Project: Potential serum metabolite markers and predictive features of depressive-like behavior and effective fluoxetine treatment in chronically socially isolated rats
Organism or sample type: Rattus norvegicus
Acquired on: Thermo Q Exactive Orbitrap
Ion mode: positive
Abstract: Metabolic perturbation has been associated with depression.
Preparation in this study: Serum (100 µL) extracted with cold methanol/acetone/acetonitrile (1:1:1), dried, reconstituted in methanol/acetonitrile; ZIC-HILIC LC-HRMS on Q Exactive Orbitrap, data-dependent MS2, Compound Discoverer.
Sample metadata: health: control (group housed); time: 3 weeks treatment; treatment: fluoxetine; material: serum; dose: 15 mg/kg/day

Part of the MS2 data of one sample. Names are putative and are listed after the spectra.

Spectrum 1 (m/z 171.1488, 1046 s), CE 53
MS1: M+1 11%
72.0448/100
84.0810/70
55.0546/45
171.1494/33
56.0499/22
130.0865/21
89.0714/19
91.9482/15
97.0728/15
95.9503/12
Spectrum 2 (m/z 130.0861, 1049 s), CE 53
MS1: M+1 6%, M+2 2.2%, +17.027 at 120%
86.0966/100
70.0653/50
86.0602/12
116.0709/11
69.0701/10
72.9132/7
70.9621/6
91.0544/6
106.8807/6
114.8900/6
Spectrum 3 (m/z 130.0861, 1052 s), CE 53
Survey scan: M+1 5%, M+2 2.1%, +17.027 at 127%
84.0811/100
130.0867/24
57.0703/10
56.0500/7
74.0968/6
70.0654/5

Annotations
1 (171.1488): Likely formula C9H18N2O ([M+H]+, ion C9H19N2O+). Estimated probability 0.95.
Peaks: 55.0546 = C4H7+ | 56.0499 = C3H6N+ | 72.0448 = C3H6NO+ (loss of C6H13N) | 84.0810 = C5H10N+ (loss of C4H9NO) | 89.0714 = C3H9N2O+ (loss of C6H10) | 171.1494 = C9H19N2O+ (precursor)
2 (130.0861): Composition C6H12NO2+; not identified further. May be an in-source fragment. Estimated probability 1.00.
Peaks: 69.0701 = C5H9+ (loss of CH3NO2) | 70.0653 = C4H8N+ (loss of C2H4O2) | 86.0602 = C4H8NO+ (loss of C2H4O) | 86.0966 = C5H12N+ (loss of CO2) | 116.0709 = C5H10NO2+ (loss of CH2)
3 (130.0861): Composition C6H12NO2+; not identified further. May be an in-source fragment. Estimated probability 1.00.
Peaks: 56.0500 = C3H6N+ (loss of C3H6O2) | 57.0703 = C4H9+ (loss of C2H3NO2) | 70.0654 = C4H8N+ (loss of C2H4O2) | 74.0968 = C4H12N+ (loss of C2O2) | 84.0811 = C5H10N+ (loss of CH2O2) | 130.0867 = C6H12NO2+ (precursor)
